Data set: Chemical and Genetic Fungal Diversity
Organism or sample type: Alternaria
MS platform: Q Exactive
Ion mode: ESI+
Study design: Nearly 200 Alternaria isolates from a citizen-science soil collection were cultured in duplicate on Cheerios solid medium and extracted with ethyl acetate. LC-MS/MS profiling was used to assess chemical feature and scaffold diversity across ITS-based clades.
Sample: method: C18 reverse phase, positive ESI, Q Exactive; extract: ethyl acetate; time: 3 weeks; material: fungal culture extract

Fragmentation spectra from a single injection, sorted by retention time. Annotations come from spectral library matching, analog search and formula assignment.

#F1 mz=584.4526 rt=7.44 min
>70% at m/z 340.321 [C21H42NO2+].
30-70% at m/z 584.452 [precursor] 283.263 [C18H35O2+].
10-30% at m/z 123.117 [C9H15+] 102.091 [C5H12NO+] 81.070 [C6H9+] 341.324.
<10% at m/z 145.050 [C6H9O4+] 84.081 [C5H10N+] 284.267 366.336 [C23H44NO2+] 62.060 [C2H8NO+] 331.190 101.023.
Assignment: Ion C33H62NO7+, likely [M+H]+ of C33H61NO7; structure open. Class: Fatty Acyls.
Possible structures for C33H61NO7 [M+H]+ (probability): CCCCCCCCCCCCCCCC(=O)OCCN1C(C)(C)CC(OC(=O)CCC(=O)OCCO)CC1(C)C (in silico) 19% | something else 81%

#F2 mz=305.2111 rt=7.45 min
>70% at m/z 113.060 [C6H9O2+] 305.212 [precursor].
10-30% at m/z 114.063 121.065 [C8H9O+].
<10% at m/z 69.070 [C5H9+] 287.165 81.070 [C6H9+] 95.086 [C7H11+] 69.034 [C4H5O+] 161.096 [C11H13O+] 113.024 165.055 93.070 109.101.
Assignment: The ion is C19H29O3+.

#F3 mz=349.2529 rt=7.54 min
>70% at m/z 349.253 [precursor].
10-30% at m/z 293.190 [C21H25O+].
<10% at m/z 195.117 [C15H15+] 331.242 [C25H31+] 197.133 [C15H17+] 209.133 [C16H17+] 251.180 [C19H23+] 253.195 [C19H25+] 239.179 [C18H23+] 211.148 [C16H19+] 109.101 [C8H13+] 237.127 [C17H17O+] 199.148 [C15H19+] 307.206 [C22H27O+].
Assignment: Best ion formula, uncertain: C25H33O+.

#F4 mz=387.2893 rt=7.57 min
>70% at m/z 369.279 [C25H37O2+].
30-70% at m/z 69.070 [C5H9+] 351.268 [C25H35O+] 109.101 [C8H13+] 95.085 [C7H11+] 81.070 [C6H9+].
10-30% at m/z 145.101 [C11H13+] 107.086 [C8H11+] 173.132 [C13H17+] 201.127 [C14H17O+] 239.143 159.117 [C12H15+] 199.112 [C14H15O+] 109.065 [C7H9O+].
Assignment: Ion C25H39O3+, likely [M+H]+ of C25H38O3; structure open.
Possible structures for C25H38O3 [M+H]+ (probability): 6-epi-ophiobolin C, CC(C)=CCCC(C)C1CCC2(C)CC3C(C(=O)CC3(C)O)C(C=O)=CCC12 26% | CC(C)=CCCC(C)C1(O)CCC2(C)CC3C(C)=CC(=O)C3C(CO)=CCC21 (in silico) 5% | CC(C)=CC=CC(C)C1CCC2(C)CC3C4C(=CCC12)COC4(O)CC3(C)O 5% | something else 64%

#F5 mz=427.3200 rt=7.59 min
>70% at m/z 69.070 [C5H9+].
30-70% at m/z 159.117 [C12H15+] 409.314 427.321 [precursor] 107.086 [C8H11+] 95.086 [C7H11+] 83.086 [C6H11+] 285.185 [C19H25O2+] 81.070 [C6H9+] 391.299 [C28H39O+].
10-30% at m/z 267.174 [C19H23O+] 177.127 [C12H17O+] 145.101 [C11H13+] 109.101 [C8H13+].
Assignment: The ion is C28H43O3+.

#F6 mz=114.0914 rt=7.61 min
>70% at m/z 114.091 [precursor].
10-30% at m/z 69.034 [C4H5O+].
<10% at m/z 69.070 [C5H9+] 79.054 [C6H7+] 96.081 [C6H10N+] 97.065 [C6H9O+] 68.050 [C4H6N+] 70.037 72.081 [C4H10N+] 86.060 [C4H8NO+] 67.054 [C5H7+] 70.029 [C3H4NO+] 86.096 [C5H12N+] 55.054 [C4H7+].
Assignment: The ion is C6H12NO+.

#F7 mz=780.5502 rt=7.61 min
>70% at m/z 146.982 [C2H5NaO4P+] 184.073.
30-70% at m/z 86.096 [C5H12N+] 597.485.
10-30% at m/z 780.551 [precursor] 721.477 [C39H71NaO8P+] 575.503.
<10% at m/z 95.086 [C7H11+] 81.070 [C6H9+] 598.489 71.086 [C5H11+] 109.101 [C8H13+] 67.054 [C5H7+] 722.483.
Assignment: Ion C42H80NNaO8P+, likely [M+Na]+ of C42H80NO8P; structure open. Class: Glycerophospholipids.

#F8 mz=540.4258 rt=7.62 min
>70% at m/z 340.321 [C21H42NO2+].
30-70% at m/z 540.427 [precursor] 283.263 [C18H35O2+] 123.117 [C9H15+].
10-30% at m/z 102.091 [C5H12NO+] 81.070 [C6H9+] 341.324.
<10% at m/z 184.170 [C11H22NO+] 84.081 [C5H10N+] 62.060 [C2H8NO+] 366.337 [C23H44NO2+] 284.267.
Assignment: Ion C31H58NO6+, likely [M+H]+ of C31H57NO6; structure open. Class: Fatty Acyls.
Possible structures for C31H57NO6 [M+H]+ (probability): CCCCCCCCCCCCCCCC(=O)OCCN1C(C)(C)CC(OC(=O)CCC(=O)O)CC1(C)C (in silico) 23% | something else 77%

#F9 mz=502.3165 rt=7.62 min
>70% at m/z 133.101 [C10H13+].
10-30% at m/z 149.096 [C10H13O+] 171.102 [C9H15O3+] 189.112 [C9H17O4+] 85.065 [C5H9O+].
<10% at m/z 153.091 [C9H13O2+] 111.080 91.054 [C7H7+] 134.104 127.075 57.070 109.065 [C7H9O+] 81.070 69.070.
Assignment: [M+NH4]+ of C29H40O6; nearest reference CCCc1ccc(C2OC(C(O)CO)C3OC(c4ccc(CCC)cc4)OC(CCC)C3O2)cc1, or a close isomer. Belongs to Benzene and substituted derivatives.

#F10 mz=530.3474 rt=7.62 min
>70% at m/z 133.101 [C10H13+].
10-30% at m/z 149.096 [C10H13O+] 189.112 [C9H17O4+] 171.102 [C9H15O3+].
<10% at m/z 85.065 [C5H9O+] 153.091 [C9H13O2+] 134.104 111.080 [C7H11O+] 127.075 [C7H11O2+] 91.054 [C7H7+] 485.289 [C29H41O6+] 57.070 [C4H9+] 337.201 147.080.
Assignment: The ion is C31H48NO6+. Class: Benzene and substituted derivatives.

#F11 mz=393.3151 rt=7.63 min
>70% at m/z 69.070 [C5H9+] 393.316 [precursor] 375.304 [C28H39+].
30-70% at m/z 149.023 249.164 [C19H21+] 83.085 [C6H11+] 57.070 [C4H9+] 150.027.
10-30% at m/z 251.179 [C19H23+] 195.122 89.060 267.174 [C19H23O+] 71.086 [C5H11+] 182.118.
Assignment: The ion is C28H41O+.

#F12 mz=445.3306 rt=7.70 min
>70% at m/z 427.321 [C28H43O3+] 69.070 [C5H9+].
30-70% at m/z 445.332 [precursor] 409.310 [C28H41O2+] 83.086 [C6H11+].
10-30% at m/z 125.133 [C9H17+] 428.325 57.070 [C4H9+] 161.132 [C12H17+] 285.185 [C19H25O2+] 81.034 [C5H5O+] 385.310 [C26H41O2+] 283.170 189.091 [C12H13O2+].
Assignment: The ion is C28H45O4+.

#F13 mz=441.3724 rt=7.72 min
>70% at m/z 441.371 [precursor] 109.101 [C8H13+] 95.085 [C7H11+] 121.101 [C9H13+] 201.164 [C15H21+].
30-70% at m/z 107.085 [C8H11+] 135.117 [C10H15+] 127.112 [C8H15O+] 149.132 [C11H17+] 81.070 [C6H9+] 123.117 [C9H15+] 125.096 [C8H13O+] 133.101 [C10H13+] 175.148 [C13H19+].
Assignment: The ion is C30H49O2+. Class: Prenol lipids.

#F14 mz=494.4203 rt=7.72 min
>70% at m/z 109.101 [C8H13+].
30-70% at m/z 95.086 [C7H11+] 123.117 [C9H15+] 81.070 [C6H9+] 135.117 [C10H15+] 107.086 [C8H11+] 121.101 [C9H13+] 149.133 [C11H17+] 127.112 [C8H15O+] 268.182 [C19H24O+•] 133.101 [C10H13+].
10-30% at m/z 93.070 [C7H9+] 147.117 [C11H15+] 163.148 [C12H19+].
Assignment: The ion is C30H56NO4+. Class: Prenol lipids.

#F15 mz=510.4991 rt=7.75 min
>70% at m/z 510.500 [precursor] 184.170 [C11H22NO+].
<10% at m/z 310.310 [C20H40NO+] 185.173 109.101 [C8H13+] 127.112 [C8H15O+] 135.081.
Assignment: Ion C31H64N3O2+, likely [M+H]+ of C31H63N3O2; structure open. Class: Fatty Acyls.
Possible structures for C31H63N3O2 [M+H]+ (probability): CCCCCCCCCCCCCCCC(=O)NCCCCNCCCNC(=O)CCCCCCC (in silico) 20% | something else 80%

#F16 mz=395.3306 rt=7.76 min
>70% at m/z 69.070 [C5H9+].
10-30% at m/z 83.086 [C6H11+] 395.331 [precursor] 57.070 [C4H9+] 125.132 [C9H17+] 251.179 [C19H23+] 377.320 [C28H41+].
<10% at m/z 211.148 [C16H19+] 81.070 [C6H9+] 253.195 [C19H25+] 293.226 [C22H29+] 311.237 [C22H31O+] 199.148 [C15H19+] 109.101 [C8H13+].
Assignment: The ion is C28H43O+. Class: Steroids and steroid derivatives.

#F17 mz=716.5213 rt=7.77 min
>70% at m/z 306.279 [C20H36NO+].
10-30% at m/z 575.503 [C37H67O4+] 313.274 [C19H37O3+] 282.279 [C18H36NO+] 135.080 [C9H11O+] 95.086 [C7H11+] 307.282 81.070 [C6H9+].
<10% at m/z 57.070 [C4H9+] 67.054 [C5H7+] 576.506 71.086 [C5H11+] 109.101 [C8H13+] 191.107 [C12H15O2+].
Assignment: [M+H]+ of PE 34:2, C39H74NO8P.

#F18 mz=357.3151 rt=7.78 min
>70% at m/z 175.148 [C13H19+].
30-70% at m/z 147.117 [C11H15+] 109.101 [C8H13+] 193.159 [C13H21O+] 95.086 [C7H11+] 339.305 [C25H39+].
10-30% at m/z 123.117 [C9H15+] 119.086 [C9H11+] 81.070 [C6H9+] 165.127 [C11H17O+] 357.315 [precursor] 161.132 [C12H17+] 121.101 [C9H13+] 107.085 [C8H11+].
Assignment: Ion C25H41O+, likely [M+H]+ of C25H40O; structure open.

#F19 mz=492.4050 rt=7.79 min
>70% at m/z 127.112 [C8H15O+].
30-70% at m/z 371.294 457.368 [C30H49O3+] 109.101 [C8H13+] 95.086 [C7H11+] 439.357 [C30H47O2+] 159.117 [C12H15+] 125.096 [C8H13O+] 155.107 [C9H15O2+] 107.086 [C8H11+] 147.117 [C11H15+] 145.101 [C11H13+] 121.101 [C9H13+] 149.133 [C11H17+].
Assignment: Ion C30H54NO4+, likely [M+NH4]+ of C30H50O4; structure open.

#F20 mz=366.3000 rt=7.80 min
>70% at m/z 306.279 [C20H36NO+].
10-30% at m/z 307.283 62.060 [C2H8NO+].
<10% at m/z 104.071 [C4H10NO2+] 324.290 [C20H38NO2+] 87.044 [C4H7O2+] 86.060 95.086 81.070 98.060.
Assignment: Ion C22H40NO3+, likely [M+H]+ of C22H39NO3; structure open. Class: Fatty Acyls.
Possible structures for C22H39NO3 [M+H]+ (probability): CCCCCC=CCC=CCCCCCCCC(=O)NCCOC(C)=O (in silico) 22% | something else 78%
